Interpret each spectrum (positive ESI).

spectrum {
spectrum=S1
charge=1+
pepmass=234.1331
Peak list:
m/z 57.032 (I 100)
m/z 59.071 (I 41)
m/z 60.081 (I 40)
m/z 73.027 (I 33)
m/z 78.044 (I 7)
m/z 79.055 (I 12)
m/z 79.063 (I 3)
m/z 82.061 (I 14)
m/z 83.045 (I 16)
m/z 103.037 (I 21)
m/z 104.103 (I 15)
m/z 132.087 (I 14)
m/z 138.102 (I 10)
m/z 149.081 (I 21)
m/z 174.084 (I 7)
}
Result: The ion is C10H20NO5+. Retention 317 s.
Annotated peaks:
m/z 149.081 C6H13O4+ (C4H7NO lost)
m/z 103.037 C4H7O3+
m/z 79.055 C6H7+
m/z 73.027 C3H5O2+
m/z 60.081 C3H10N+
m/z 57.032 C3H5O+
Ranked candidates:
C[N+](C)(C)CCOC(=O)C(O)CCC(=O)O as [M]+ (in silico) 9%
Hydroxypropionylcarnitine, C[N+](C)(C)CC(CC(=O)[O-])OC(=O)CCO as [M+H]+ 6%
something else 85%

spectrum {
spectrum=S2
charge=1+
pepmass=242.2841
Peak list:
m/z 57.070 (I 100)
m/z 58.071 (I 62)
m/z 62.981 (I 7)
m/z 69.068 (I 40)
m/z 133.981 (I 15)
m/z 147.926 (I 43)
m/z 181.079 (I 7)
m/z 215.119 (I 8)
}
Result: The ion is C16H36N+. Class: Organonitrogen compounds. Retention 337 s.
Annotated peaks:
m/z 69.068 C5H9+
m/z 57.070 C4H9+

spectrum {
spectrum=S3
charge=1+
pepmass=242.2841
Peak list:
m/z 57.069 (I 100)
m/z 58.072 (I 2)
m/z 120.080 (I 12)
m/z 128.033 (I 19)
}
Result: The ion is C16H36N+. Class: Organonitrogen compounds. Retention 339 s.
Annotated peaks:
m/z 57.069 C4H9+

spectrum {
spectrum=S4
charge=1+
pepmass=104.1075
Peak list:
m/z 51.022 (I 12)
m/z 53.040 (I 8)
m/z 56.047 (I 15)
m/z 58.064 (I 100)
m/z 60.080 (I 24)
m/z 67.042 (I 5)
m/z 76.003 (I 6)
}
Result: The ion is C5H14NO+. Class: Organonitrogen compounds. Retention 312 s.
Annotated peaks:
m/z 60.080 C3H10N+ (C2H4O lost)
m/z 58.064 C3H8N+ (C2H6O lost)

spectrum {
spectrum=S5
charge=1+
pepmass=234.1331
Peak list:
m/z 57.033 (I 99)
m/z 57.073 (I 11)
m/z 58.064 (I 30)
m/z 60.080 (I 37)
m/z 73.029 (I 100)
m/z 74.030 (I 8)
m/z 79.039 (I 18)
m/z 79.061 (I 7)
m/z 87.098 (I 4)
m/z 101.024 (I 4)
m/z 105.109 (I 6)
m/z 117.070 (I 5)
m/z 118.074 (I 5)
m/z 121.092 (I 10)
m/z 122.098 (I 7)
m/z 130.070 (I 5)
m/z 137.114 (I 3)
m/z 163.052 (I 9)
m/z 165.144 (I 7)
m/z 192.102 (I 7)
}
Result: The ion is C10H20NO5+. Retention 329 s.
Annotated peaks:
m/z 117.070 C9H9+
m/z 79.039 C2H7O3+
m/z 73.029 C3H5O2+
m/z 60.080 C3H10N+
m/z 58.064 C3H8N+
m/z 57.033 C3H5O+
Ranked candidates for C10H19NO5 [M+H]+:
Hydroxypropionylcarnitine, C[N+](C)(C)CC(CC(=O)[O-])OC(=O)CCO 21%
something else 79%

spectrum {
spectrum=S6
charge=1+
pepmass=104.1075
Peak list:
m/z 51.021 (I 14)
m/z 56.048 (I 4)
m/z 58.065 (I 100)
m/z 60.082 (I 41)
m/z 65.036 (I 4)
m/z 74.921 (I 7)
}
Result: The ion is C5H14NO+. Class: Organonitrogen compounds. Retention 340 s.
Annotated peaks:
m/z 60.082 C3H10N+ (C2H4O lost)
m/z 58.065 C3H8N+ (C2H6O lost)
m/z 56.048 C3H6N+ (C2H8O lost)

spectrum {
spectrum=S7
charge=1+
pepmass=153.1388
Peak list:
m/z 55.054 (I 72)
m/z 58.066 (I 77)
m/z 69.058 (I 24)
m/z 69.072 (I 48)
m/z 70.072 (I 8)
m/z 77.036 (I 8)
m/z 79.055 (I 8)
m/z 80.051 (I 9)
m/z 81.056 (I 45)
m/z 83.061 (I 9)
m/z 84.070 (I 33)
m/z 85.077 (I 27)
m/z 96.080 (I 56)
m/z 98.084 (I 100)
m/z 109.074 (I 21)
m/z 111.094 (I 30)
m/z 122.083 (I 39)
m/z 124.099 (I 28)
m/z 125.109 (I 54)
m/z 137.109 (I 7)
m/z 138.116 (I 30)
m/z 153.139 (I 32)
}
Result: The ion is C9H17N2+. Class: Azepanes. Retention 330 s.
Annotated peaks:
m/z 153.139 precursor
m/z 109.074 C6H9N2+ (C3H8 lost)
m/z 96.080 C6H10N+ (C3H7N lost)
m/z 85.077 C4H9N2+ (C5H8 lost)
m/z 79.055 C6H7+ (C3H10N2 lost)
m/z 58.066 C3H8N+ (C6H9N lost)
m/z 55.054 C4H7+ (C5H10N2 lost)

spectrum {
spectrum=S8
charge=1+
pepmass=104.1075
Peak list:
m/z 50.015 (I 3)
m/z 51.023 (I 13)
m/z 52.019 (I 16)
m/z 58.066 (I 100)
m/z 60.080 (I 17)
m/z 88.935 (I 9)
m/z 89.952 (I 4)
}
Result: The ion is C5H14NO+. Class: Organonitrogen compounds. Retention 328 s.
Annotated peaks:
m/z 60.080 C3H10N+ (C2H4O lost)
m/z 58.066 C3H8N+ (C2H6O lost)

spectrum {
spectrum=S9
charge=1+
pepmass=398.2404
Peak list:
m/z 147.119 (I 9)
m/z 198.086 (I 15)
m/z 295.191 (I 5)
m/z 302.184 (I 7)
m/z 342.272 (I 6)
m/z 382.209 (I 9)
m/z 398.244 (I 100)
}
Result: Unassigned. Retention 319 s.

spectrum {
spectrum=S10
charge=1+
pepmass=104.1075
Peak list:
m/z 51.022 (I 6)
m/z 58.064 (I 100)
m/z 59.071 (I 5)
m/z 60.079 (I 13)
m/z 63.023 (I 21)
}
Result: The ion is C5H14NO+. Class: Organonitrogen compounds. Retention 327 s.
Annotated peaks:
m/z 60.079 C3H10N+ (C2H4O lost)
m/z 58.064 C3H8N+ (C2H6O lost)

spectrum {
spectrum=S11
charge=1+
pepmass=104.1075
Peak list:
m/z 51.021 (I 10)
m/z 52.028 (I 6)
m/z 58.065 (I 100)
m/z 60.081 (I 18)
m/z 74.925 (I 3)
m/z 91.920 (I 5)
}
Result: The ion is C5H14NO+. Class: Organonitrogen compounds. Retention 336 s.
Annotated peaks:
m/z 60.081 C3H10N+ (C2H4O lost)
m/z 58.065 C3H8N+ (C2H6O lost)

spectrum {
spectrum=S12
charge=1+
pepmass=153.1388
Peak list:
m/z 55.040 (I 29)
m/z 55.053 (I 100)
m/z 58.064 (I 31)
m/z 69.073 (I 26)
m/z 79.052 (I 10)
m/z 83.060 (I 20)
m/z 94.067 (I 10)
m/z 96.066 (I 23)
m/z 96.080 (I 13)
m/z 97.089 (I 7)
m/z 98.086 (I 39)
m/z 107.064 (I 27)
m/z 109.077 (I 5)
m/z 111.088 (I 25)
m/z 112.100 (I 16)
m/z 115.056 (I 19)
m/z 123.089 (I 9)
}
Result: The ion is C9H17N2+. Class: Azepanes. Retention 325 s.
Annotated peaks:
m/z 109.077 C6H9N2+ (C3H8 lost)
m/z 96.080 C6H10N+ (C3H7N lost)
m/z 83.060 C4H7N2+ (C5H10 lost)
m/z 58.064 C3H8N+ (C6H9N lost)
m/z 55.053 C4H7+ (C5H10N2 lost)

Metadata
Species named by the depositors: Marine sponges, algae and tunicates
Study design: The study prioritised one sponge extract containing a new alkaloid family.
Sample metadata: method: UPLC-QTOF MS/MS, Agilent 6545; extract: n-BuOH partition of EtOH extract; material: marine sponge n-BuOH extract
Project: Marine Specimens Lab
